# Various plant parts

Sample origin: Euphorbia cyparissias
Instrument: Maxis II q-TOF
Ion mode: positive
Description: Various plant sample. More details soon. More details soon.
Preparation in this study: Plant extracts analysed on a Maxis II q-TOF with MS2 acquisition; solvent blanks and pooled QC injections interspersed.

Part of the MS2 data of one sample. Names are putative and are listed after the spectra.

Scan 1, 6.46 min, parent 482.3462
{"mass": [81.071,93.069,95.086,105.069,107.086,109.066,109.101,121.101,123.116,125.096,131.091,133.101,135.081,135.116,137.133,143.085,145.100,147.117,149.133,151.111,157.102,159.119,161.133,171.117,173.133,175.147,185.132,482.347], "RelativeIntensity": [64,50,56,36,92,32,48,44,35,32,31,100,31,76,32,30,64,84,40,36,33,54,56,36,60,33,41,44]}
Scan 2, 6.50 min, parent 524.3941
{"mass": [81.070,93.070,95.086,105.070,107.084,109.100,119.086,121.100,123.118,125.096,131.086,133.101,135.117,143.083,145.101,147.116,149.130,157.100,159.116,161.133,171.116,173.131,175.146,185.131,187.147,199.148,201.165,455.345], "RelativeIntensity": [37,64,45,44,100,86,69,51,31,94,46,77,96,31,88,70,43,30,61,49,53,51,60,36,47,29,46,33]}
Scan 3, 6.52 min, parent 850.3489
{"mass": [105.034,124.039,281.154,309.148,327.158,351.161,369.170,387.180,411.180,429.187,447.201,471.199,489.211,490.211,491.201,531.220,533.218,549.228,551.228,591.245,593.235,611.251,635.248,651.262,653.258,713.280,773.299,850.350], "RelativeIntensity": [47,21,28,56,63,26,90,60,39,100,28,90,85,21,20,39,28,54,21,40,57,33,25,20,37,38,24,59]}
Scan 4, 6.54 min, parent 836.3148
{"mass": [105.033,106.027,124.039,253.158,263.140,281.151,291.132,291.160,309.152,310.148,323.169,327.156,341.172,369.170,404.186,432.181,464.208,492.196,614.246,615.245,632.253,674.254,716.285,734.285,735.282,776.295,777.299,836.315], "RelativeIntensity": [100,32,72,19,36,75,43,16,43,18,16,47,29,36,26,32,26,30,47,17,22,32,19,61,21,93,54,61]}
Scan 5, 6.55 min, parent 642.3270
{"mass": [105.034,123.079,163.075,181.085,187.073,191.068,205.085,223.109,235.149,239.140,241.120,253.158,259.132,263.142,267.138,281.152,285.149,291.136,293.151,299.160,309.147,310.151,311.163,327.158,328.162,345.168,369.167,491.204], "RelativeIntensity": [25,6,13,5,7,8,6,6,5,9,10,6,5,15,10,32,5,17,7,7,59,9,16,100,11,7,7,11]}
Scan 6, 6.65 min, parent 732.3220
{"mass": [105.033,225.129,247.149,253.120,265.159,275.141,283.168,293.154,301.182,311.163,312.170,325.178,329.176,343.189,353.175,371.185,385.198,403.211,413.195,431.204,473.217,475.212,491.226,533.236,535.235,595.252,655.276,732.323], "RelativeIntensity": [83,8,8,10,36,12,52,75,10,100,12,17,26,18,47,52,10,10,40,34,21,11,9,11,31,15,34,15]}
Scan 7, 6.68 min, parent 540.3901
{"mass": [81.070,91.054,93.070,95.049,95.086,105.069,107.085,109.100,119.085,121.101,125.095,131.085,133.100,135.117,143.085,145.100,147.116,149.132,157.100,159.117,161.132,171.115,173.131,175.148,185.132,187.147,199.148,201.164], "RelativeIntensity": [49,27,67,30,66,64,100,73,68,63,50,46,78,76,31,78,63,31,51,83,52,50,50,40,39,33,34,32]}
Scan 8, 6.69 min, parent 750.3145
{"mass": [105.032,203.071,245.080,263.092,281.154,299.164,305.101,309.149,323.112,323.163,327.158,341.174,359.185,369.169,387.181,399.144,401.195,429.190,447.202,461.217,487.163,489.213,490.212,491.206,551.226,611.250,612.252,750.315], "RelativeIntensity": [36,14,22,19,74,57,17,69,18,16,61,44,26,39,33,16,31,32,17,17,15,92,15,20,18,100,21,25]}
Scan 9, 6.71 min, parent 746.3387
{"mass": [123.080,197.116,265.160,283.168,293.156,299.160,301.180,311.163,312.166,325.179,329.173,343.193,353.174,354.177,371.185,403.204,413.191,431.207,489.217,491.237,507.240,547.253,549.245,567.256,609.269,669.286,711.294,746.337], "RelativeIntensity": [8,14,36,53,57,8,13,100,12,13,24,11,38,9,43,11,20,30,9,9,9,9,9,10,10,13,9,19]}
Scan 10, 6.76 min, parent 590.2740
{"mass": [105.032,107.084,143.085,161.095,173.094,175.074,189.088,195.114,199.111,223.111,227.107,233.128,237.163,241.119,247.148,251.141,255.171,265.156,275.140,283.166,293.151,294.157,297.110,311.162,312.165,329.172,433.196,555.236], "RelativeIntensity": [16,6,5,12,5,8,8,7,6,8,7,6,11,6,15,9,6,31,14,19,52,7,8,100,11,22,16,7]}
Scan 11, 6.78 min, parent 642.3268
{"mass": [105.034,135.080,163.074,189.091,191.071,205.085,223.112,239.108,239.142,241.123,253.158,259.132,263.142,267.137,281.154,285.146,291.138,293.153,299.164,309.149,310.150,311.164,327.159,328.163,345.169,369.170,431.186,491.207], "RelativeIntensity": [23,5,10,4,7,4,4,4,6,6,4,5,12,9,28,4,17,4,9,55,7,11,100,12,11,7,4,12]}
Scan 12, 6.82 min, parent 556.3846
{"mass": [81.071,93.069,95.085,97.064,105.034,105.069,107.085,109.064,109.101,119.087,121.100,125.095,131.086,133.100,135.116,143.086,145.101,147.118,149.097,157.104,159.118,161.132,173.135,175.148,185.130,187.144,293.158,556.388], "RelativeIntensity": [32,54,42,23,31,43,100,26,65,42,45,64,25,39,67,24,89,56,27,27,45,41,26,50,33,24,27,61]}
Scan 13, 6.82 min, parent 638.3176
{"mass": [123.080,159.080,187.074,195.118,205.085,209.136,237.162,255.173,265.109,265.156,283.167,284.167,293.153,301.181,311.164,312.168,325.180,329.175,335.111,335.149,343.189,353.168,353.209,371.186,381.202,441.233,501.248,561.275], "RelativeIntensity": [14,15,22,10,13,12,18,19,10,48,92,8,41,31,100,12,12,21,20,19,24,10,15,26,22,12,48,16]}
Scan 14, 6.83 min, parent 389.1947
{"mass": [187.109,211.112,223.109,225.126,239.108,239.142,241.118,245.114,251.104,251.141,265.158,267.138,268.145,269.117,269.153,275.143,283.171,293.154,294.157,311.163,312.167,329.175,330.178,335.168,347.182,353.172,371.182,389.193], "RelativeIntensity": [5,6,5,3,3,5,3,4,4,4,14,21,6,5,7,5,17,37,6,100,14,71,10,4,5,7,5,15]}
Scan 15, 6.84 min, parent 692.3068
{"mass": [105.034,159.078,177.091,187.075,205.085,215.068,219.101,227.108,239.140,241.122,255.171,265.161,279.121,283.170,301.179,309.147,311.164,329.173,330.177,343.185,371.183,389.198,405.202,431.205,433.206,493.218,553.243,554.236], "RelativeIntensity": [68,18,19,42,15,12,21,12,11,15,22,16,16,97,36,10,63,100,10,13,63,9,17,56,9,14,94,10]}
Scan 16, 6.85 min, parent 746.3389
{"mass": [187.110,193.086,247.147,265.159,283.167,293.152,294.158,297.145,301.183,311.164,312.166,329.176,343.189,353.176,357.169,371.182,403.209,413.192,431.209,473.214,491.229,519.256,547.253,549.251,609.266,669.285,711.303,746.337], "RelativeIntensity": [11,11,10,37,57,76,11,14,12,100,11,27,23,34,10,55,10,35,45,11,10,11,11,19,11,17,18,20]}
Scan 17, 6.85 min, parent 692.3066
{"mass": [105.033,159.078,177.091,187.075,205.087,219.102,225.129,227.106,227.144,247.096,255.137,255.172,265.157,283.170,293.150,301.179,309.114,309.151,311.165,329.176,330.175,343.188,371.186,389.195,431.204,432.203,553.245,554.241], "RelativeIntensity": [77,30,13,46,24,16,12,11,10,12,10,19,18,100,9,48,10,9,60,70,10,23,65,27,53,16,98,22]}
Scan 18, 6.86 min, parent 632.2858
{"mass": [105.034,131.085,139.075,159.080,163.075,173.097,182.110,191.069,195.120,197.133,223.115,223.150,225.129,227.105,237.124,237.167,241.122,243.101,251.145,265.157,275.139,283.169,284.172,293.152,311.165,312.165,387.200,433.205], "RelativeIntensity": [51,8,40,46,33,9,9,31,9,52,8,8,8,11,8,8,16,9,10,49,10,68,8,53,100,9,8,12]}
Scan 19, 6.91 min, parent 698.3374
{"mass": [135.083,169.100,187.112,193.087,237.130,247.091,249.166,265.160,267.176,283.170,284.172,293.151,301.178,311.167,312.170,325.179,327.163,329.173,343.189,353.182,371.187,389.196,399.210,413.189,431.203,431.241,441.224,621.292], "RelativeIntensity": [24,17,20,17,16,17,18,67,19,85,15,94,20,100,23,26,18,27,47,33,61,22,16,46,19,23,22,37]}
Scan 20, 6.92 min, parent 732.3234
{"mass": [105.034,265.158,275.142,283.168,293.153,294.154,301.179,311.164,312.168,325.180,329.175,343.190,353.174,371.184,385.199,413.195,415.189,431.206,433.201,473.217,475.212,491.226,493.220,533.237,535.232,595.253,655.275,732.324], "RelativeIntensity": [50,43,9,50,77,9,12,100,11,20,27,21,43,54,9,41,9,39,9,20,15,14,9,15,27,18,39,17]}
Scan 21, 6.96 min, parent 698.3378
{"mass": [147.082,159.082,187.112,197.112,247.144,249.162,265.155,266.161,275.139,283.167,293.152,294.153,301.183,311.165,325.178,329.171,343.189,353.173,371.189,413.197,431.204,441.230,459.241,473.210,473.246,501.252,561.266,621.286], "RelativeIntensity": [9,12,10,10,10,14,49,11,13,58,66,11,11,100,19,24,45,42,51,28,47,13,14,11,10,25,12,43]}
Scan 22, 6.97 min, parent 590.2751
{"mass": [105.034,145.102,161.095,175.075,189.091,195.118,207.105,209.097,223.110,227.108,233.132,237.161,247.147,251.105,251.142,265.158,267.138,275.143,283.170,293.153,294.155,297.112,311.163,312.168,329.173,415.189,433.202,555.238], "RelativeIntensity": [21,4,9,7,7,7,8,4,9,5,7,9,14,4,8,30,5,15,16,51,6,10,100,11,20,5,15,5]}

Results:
1 (482.3462): The ion is C27H48NO6+.
Peak assignments: 95.086 = C7H11+; 105.069 = C8H9+; 107.086 = C8H11+; 109.101 = C8H13+; 121.101 = C9H13+; 125.096 = C8H13O+; 133.101 = C10H13+; 135.081 = C9H11O+; 135.116 = C10H15+; 137.133 = C10H17+; 143.085 = C11H11+; 145.100 = C11H13+; 147.117 = C11H15+; 149.133 = C11H17+; 151.111 = C10H15O+; 157.102 = C12H13+; 161.133 = C12H17+; 171.117 = C13H15+; 173.133 = C13H17+; 175.147 = C13H19+; 185.132 = C14H17+; 482.347 = C27H48NO6+ precursor
2 (524.3941): The ion is C30H54NO6+.
Peak assignments: 81.070 = C6H9+; 93.070 = C7H9+; 95.086 = C7H11+; 105.070 = C8H9+; 107.084 = C8H11+; 109.100 = C8H13+; 119.086 = C9H11+; 121.100 = C9H13+; 123.118 = C9H15+; 125.096 = C8H13O+; 131.086 = C10H11+; 133.101 = C10H13+; 135.117 = C10H15+; 145.101 = C11H13+; 147.116 = C11H15+; 159.116 = C12H15+; 161.133 = C12H17+; 171.116 = C13H15+; 173.131 = C13H17+; 187.147 = C14H19+; 199.148 = C15H19+; 201.165 = C15H21+
3 (850.3489): The ion is C41H56NO18+.
Peak assignments: 105.034 = C7H5O+; 281.154 = C19H21O2+; 309.148 = C20H21O3+; 327.158 = C20H23O4+; 351.161 = C22H23O4+; 369.170 = C22H25O5+; 387.180 = C22H27O6+; 411.180 = C24H27O6+; 429.187 = C31H25O2+; 447.201 = C24H31O8+; 471.199 = C26H31O8+; 489.211 = C26H33O9+; 491.201 = C21H33NO12+•; 531.220 = C28H35O10+; 533.218 = C31H33O8+; 551.228 = C31H35O9+; 593.235 = C33H37O10+; 651.262 = C32H43O14+; 653.258 = C35H41O12+; 713.280 = C37H45O14+; 773.299 = C39H49O16+ (loss of C2H7NO2); 850.350 = C41H56NO18+ precursor
4 (836.3148): No confident match or formula.
5 (642.3270): C35H48NO10+; most likely C35H44O10 as [M+NH4]+. No structure assigned.
Peak assignments: 105.034 = C7H5O+; 163.075 = C10H11O2+; 181.085 = C10H13O3+; 205.085 = C12H13O3+; 235.149 = C18H19+; 253.158 = C18H21O+; 259.132 = C16H19O3+; 263.142 = C19H19O+; 267.138 = C18H19O2+; 281.152 = C19H21O2+; 285.149 = C18H21O3+; 291.136 = C20H19O2+; 309.147 = C20H21O3+; 311.163 = C20H23O3+; 327.158 = C20H23O4+; 345.168 = C20H25O5+; 369.167 = C22H25O5+
6 (732.3220): The ion is C37H50NO14+.
Peak assignments: 105.033 = C7H5O+; 247.149 = C19H19+; 265.159 = C19H21O+; 275.141 = C20H19O+; 283.168 = C19H23O2+; 293.154 = C20H21O2+; 311.163 = C20H23O3+; 312.170 = C20H24O3+•; 325.178 = C21H25O3+; 329.176 = C20H25O4+; 343.189 = C21H27O4+; 353.175 = C22H25O4+; 371.185 = C22H27O5+; 403.211 = C23H31O6+; 413.195 = C24H29O6+; 431.204 = C24H31O7+; 473.217 = C26H33O8+; 475.212 = C29H31O6+; 491.226 = C26H35O9+; 533.236 = C28H37O10+; 595.252 = C33H39O10+; 655.276 = C35H43O12+ (loss of C2H7NO2); 732.323 = C37H50NO14+ precursor
7 (540.3901): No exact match. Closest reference: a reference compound, C=C1C(OC2OCC(O)C(O)C2O)CC2C(C)(C)C(O)CCC2(C)C1CCC(C)=CCO ([M+NH4]+ 472.3269), shifted by +68.0626 (+C5H8). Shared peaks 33, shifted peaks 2. That gives C30H50O7 ([M+NH4]+). Treat the relationship as a lead only.
Peak assignments: 81.070 = C6H9+; 91.054 = C7H7+; 93.070 = C7H9+; 95.086 = C7H11+; 105.069 = C8H9+; 107.085 = C8H11+; 109.100 = C8H13+; 119.085 = C9H11+; 121.101 = C9H13+; 131.085 = C10H11+; 133.100 = C10H13+; 135.117 = C10H15+; 143.085 = C11H11+; 145.100 = C11H13+; 147.116 = C11H15+; 149.132 = C11H17+; 157.100 = C12H13+; 159.117 = C12H15+; 161.132 = C12H17+; 173.131 = C13H17+; 175.148 = C13H19+; 185.132 = C14H17+; 187.147 = C14H19+; 199.148 = C15H19+; 201.164 = C15H21+
8 (750.3145): C40H48NO13+; most likely C40H44O13 as [M+NH4]+. No structure assigned.
Peak assignments: 105.032 = C7H5O+; 203.071 = C12H11O3+; 245.080 = C14H13O4+; 263.092 = C14H15O5+; 281.154 = C19H21O2+; 299.164 = C19H23O3+; 305.101 = C16H17O6+; 309.149 = C20H21O3+; 323.112 = C16H19O7+; 323.163 = C21H23O3+; 327.158 = C20H23O4+; 341.174 = C21H25O4+; 359.185 = C21H27O5+; 369.169 = C22H25O5+; 387.181 = C22H27O6+; 399.144 = C22H23O7+; 401.195 = C23H29O6+; 429.190 = C24H29O7+; 447.202 = C24H31O8+; 461.217 = C25H33O8+; 489.213 = C26H33O9+; 490.212 = C33H30O4+•; 491.206 = C29H31O7+; 551.226 = C31H35O9+; 611.250 = C33H39O11+; 750.315 = C40H48NO13+ precursor
9 (746.3387): C38H52NO14+; most likely C38H48O14 as [M+NH4]+. No structure assigned.
Peak assignments: 123.080 = C8H11O+; 197.116 = C11H17O3+; 265.160 = C19H21O+; 283.168 = C19H23O2+; 301.180 = C19H25O3+; 311.163 = C20H23O3+; 325.179 = C21H25O3+; 329.173 = C20H25O4+; 343.193 = C24H25NO+•; 353.174 = C22H25O4+; 371.185 = C22H27O5+; 403.204 = C30H27O+; 431.207 = C24H31O7+; 489.217 = C19H37O14+; 547.253 = C29H39O10+; 549.245 = C32H37O8+; 567.256 = C32H39O9+; 609.269 = C34H41O10+; 669.286 = C36H45O12+ (loss of C2H7NO2); 746.337 = C38H52NO14+ precursor
10 (590.2740): C34H40NO8+; most likely C34H36O8 as [M+NH4]+. No structure assigned.
Possible structures for C34H36O8 [M+NH4]+ (probability): Phorbol-12,13-dibenzoate, CC1=CC2C(O)(CC(CO)=CC3C4C(C)(C)C4(OC(=O)c4ccccc4)C(OC(=O)c4ccccc4)C(C)C32O)C1=O (6%); CC1=CC23C(=O)C(C=C(COC(=O)c4ccccc4)C(O)C2(O)C1OC(=O)c1ccccc1)C1C(C)(C)C1(O)CC3C (4%); C=C(C)C1(O)CC(C)C2(O)C(C=C(COC(=O)c3ccccc3)CC3(O)C(=O)C(C)=CC32)C1OC(=O)c1ccccc1 (3%); other (87%)
Peak assignments: 105.032 = C7H5O+; 143.085 = C11H11+; 175.074 = C11H11O2+; 199.111 = C14H15O+; 223.111 = C16H15O+; 227.107 = C15H15O2+; 237.163 = C18H21+; 247.148 = C19H19+; 293.151 = C20H21O2+; 297.110 = C18H17O4+; 311.162 = C20H23O3+; 555.236 = C34H35O7+ (loss of H2O + NH3)
11 (642.3268): C35H48NO10+; most likely C35H44O10 as [M+NH4]+. No structure assigned.
Peak assignments: 105.034 = C7H5O+; 135.080 = C9H11O+; 163.074 = C10H11O2+; 191.071 = C11H11O3+; 239.108 = C16H15O2+; 239.142 = C17H19O+; 241.123 = C16H17O2+; 259.132 = C16H19O3+; 263.142 = C19H19O+; 267.137 = C18H19O2+; 281.154 = C19H21O2+; 291.138 = C20H19O2+; 299.164 = C19H23O3+; 309.149 = C20H21O3+; 311.164 = C20H23O3+; 327.159 = C20H23O4+; 345.169 = C20H25O5+; 369.170 = C22H25O5+
12 (556.3846): C30H54NO8+; most likely C30H50O8 as [M+NH4]+. No structure assigned.
Peak assignments: 81.071 = C6H9+; 93.069 = C7H9+; 95.085 = C7H11+; 97.064 = C6H9O+; 105.034 = C7H5O+; 105.069 = C8H9+; 107.085 = C8H11+; 109.064 = C7H9O+; 109.101 = C8H13+; 119.087 = C9H11+; 121.100 = C9H13+; 125.095 = C8H13O+; 131.086 = C10H11+; 133.100 = C10H13+; 135.116 = C10H15+; 143.086 = C11H11+; 145.101 = C11H13+; 147.118 = C11H15+; 149.097 = C10H13O+; 159.118 = C12H15+; 161.132 = C12H17+; 175.148 = C13H19+; 293.158 = C13H25O7+; 556.388 = C30H54NO8+ precursor
13 (638.3176): C32H48NO12+; most likely C32H44O12 as [M+NH4]+. No structure assigned.
Possible structures for C32H44O12 [M+NH4]+ (probability): C=C1C(OC(=O)C(C)C)C(OC(C)=O)C(=O)C(C)(C)C=CC(C)C(=O)C2(OC(C)=O)CC(C)C(OC(C)=O)C2C1OC(C)=O (8%); C=C1C(OC(C)=O)C(OC(=O)C(C)C)C(=O)C(C)(C)C=CC(C)C(=O)C2(OC(C)=O)CC(C)C(OC(C)=O)C2C1OC(C)=O (8%); other (84%)
Peak assignments: 123.080 = C8H11O+; 159.080 = C11H11O+; 187.074 = C12H11O2+; 195.118 = C15H15+; 205.085 = C12H13O3+; 237.162 = C18H21+; 255.173 = C18H23O+; 265.109 = C14H17O5+; 283.167 = C19H23O2+; 293.153 = C20H21O2+; 301.181 = C19H25O3+; 311.164 = C20H23O3+; 325.180 = C21H25O3+; 329.175 = C20H25O4+; 335.111 = C17H19O7+; 335.149 = C18H23O6+; 343.189 = C21H27O4+; 353.209 = C23H29O3+; 371.186 = C22H27O5+; 441.233 = C19H37O11+; 501.248 = C28H37O8+; 561.275 = C26H43NO12+•
14 (389.1947): C22H29O6+; most likely C22H28O6 as [M+H]+. No structure assigned.
Peak assignments: 211.112 = C15H15O+; 239.142 = C17H19O+; 265.158 = C19H21O+; 267.138 = C18H19O2+; 269.117 = C17H17O3+; 269.153 = C18H21O2+; 275.143 = C20H19O+; 283.171 = C19H23O2+; 293.154 = C20H21O2+ (loss of C2H8O4); 311.163 = C20H23O3+ (loss of C2H6O3); 329.175 = C20H25O4+ (loss of C2H4O2); 353.172 = C22H25O4+ (loss of 2 H2O); 389.193 = C22H29O6+ precursor
15 (692.3068): C38H46NO11+; most likely C38H42O11 as [M+NH4]+. No structure assigned.
Peak assignments: 105.034 = C7H5O+; 177.091 = C11H13O2+; 187.075 = C12H11O2+; 205.085 = C12H13O3+; 219.101 = C13H15O3+; 227.108 = C15H15O2+; 241.122 = C16H17O2+; 265.161 = C19H21O+; 279.121 = C15H19O5+; 283.170 = C19H23O2+; 301.179 = C19H25O3+; 309.147 = C20H21O3+; 311.164 = C20H23O3+; 329.173 = C20H25O4+; 371.183 = C22H27O5+; 389.198 = C22H29O6+; 405.202 = C18H31NO9+•; 431.205 = C24H31O7+; 433.206 = C20H33O10+; 553.243 = C31H37O9+; 554.236 = C30H36NO9+
16 (746.3389): The ion is C38H52NO14+.
Peak assignments: 193.086 = C11H13O3+; 247.147 = C19H19+; 265.159 = C19H21O+; 283.167 = C19H23O2+; 293.152 = C20H21O2+; 301.183 = C22H23N+•; 311.164 = C20H23O3+; 329.176 = C20H25O4+; 343.189 = C21H27O4+; 353.176 = C22H25O4+; 357.169 = C21H25O5+; 371.182 = C29H23+; 473.214 = C26H33O8+; 491.229 = C26H35O9+; 547.253 = C29H39O10+; 609.266 = C34H41O10+; 669.285 = C36H45O12+ (loss of C2H7NO2); 711.303 = C38H47O13+ (loss of H2O + NH3); 746.337 = C38H52NO14+ precursor
17 (692.3066): The ion is C38H46NO11+.
Peak assignments: 105.033 = C7H5O+; 177.091 = C11H13O2+; 187.075 = C12H11O2+; 205.087 = C12H13O3+; 219.102 = C13H15O3+; 227.106 = C15H15O2+; 227.144 = C16H19O+; 247.096 = C14H15O4+; 255.137 = C17H19O2+; 265.157 = C19H21O+; 283.170 = C19H23O2+; 301.179 = C19H25O3+; 309.114 = C19H17O4+; 311.165 = C20H23O3+; 329.176 = C20H25O4+; 330.175 = C12H28NO9+; 343.188 = C21H27O4+; 371.186 = C22H27O5+; 389.195 = C22H29O6+; 431.204 = C24H31O7+; 432.203 = C23H30NO7+; 553.245 = C31H37O9+; 554.241 = C30H36NO9+
18 (632.2858): C36H42NO9+; most likely C36H38O9 as [M+NH4]+. No structure assigned.
Peak assignments: 105.034 = C7H5O+; 131.085 = C10H11+; 139.075 = C8H11O2+; 159.080 = C11H11O+; 163.075 = C10H11O2+; 191.069 = C11H11O3+; 197.133 = C15H17+; 223.150 = C17H19+; 225.129 = C16H17O+; 227.105 = C15H15O2+; 241.122 = C16H17O2+; 243.101 = C15H15O3+; 251.145 = C18H19O+; 265.157 = C19H21O+; 283.169 = C19H23O2+; 293.152 = C20H21O2+; 311.165 = C20H23O3+; 387.200 = C19H31O8+; 433.205 = C30H27NO2+•
19 (698.3374): The ion is C34H52NO14+.
Peak assignments: 169.100 = C13H13+; 187.112 = C13H15O+; 193.087 = C11H13O3+; 265.160 = C19H21O+; 267.176 = C19H23O+; 283.170 = C19H23O2+; 293.151 = C20H21O2+; 301.178 = C19H25O3+; 325.179 = C21H25O3+; 329.173 = C20H25O4+; 343.189 = C21H27O4+; 353.182 = C15H29O9+; 371.187 = C22H27O5+; 389.196 = C22H29O6+; 431.203 = C24H31O7+; 431.241 = C25H35O6+; 441.224 = C26H33O6+; 621.292 = C32H45O12+ (loss of C2H7NO2)
20 (732.3234): C37H50NO14+; most likely C37H46O14 as [M+NH4]+. No structure assigned.
Peak assignments: 105.034 = C7H5O+; 265.158 = C19H21O+; 275.142 = C20H19O+; 283.168 = C19H23O2+; 293.153 = C20H21O2+; 301.179 = C19H25O3+; 311.164 = C20H23O3+; 325.180 = C21H25O3+; 329.175 = C20H25O4+; 343.190 = C21H27O4+; 353.174 = C22H25O4+; 371.184 = C22H27O5+; 385.199 = C23H29O5+; 413.195 = C24H29O6+; 415.189 = C27H27O4+; 431.206 = C24H31O7+; 433.201 = C27H29O5+; 473.217 = C26H33O8+; 475.212 = C29H31O6+; 491.226 = C26H35O9+; 493.220 = C29H33O7+; 533.237 = C28H37O10+; 535.232 = C31H35O8+; 595.253 = C33H39O10+; 655.275 = C35H43O12+ (loss of C2H7NO2); 732.324 = C37H50NO14+ precursor
21 (698.3378): The ion is C34H52NO14+.
Peak assignments: 147.082 = C10H11O+; 187.112 = C13H15O+; 249.162 = C19H21+; 283.167 = C19H23O2+; 293.152 = C20H21O2+; 294.153 = C12H24NO7+; 301.183 = C22H23N+•; 311.165 = C20H23O3+; 325.178 = C21H25O3+; 343.189 = C21H27O4+; 353.173 = C22H25O4+; 413.197 = C24H29O6+; 431.204 = C24H31O7+; 561.266 = C30H41O10+; 621.286 = C32H45O12+ (loss of C2H7NO2)
22 (590.2751): C34H40NO8+; most likely C34H36O8 as [M+NH4]+. No structure assigned. Likely class: Prenol lipids.
Possible structures for C34H36O8 [M+NH4]+ (probability): Phorbol-12,13-dibenzoate, CC1=CC2C(O)(CC(CO)=CC3C4C(C)(C)C4(OC(=O)c4ccccc4)C(OC(=O)c4ccccc4)C(C)C32O)C1=O (6%); CC1=CC23C(=O)C(C=C(COC(=O)c4ccccc4)C(O)C2(O)C1OC(=O)c1ccccc1)C1C(C)(C)C1(O)CC3C (4%); C=C(C)C1(O)CC(C)C2(O)C(C=C(COC(=O)c3ccccc3)CC3(O)C(=O)C(C)=CC32)C1OC(=O)c1ccccc1 (3%); other (87%)
Peak assignments: 105.034 = C7H5O+; 145.102 = C11H13+; 161.095 = C11H13O+; 175.075 = C11H11O2+; 189.091 = C12H13O2+; 195.118 = C15H15+; 209.097 = C15H13O+; 223.110 = C16H15O+; 227.108 = C15H15O2+; 233.132 = C18H17+; 247.147 = C19H19+; 251.105 = C17H15O2+; 251.142 = C18H19O+; 265.158 = C19H21O+; 267.138 = C18H19O2+; 275.143 = C20H19O+; 283.170 = C19H23O2+; 293.153 = C20H21O2+; 297.112 = C18H17O4+; 311.163 = C20H23O3+; 329.173 = C20H25O4+; 415.189 = C27H27O4+; 433.202 = C27H29O5+; 555.238 = C34H35O7+ (loss of H2O + NH3)
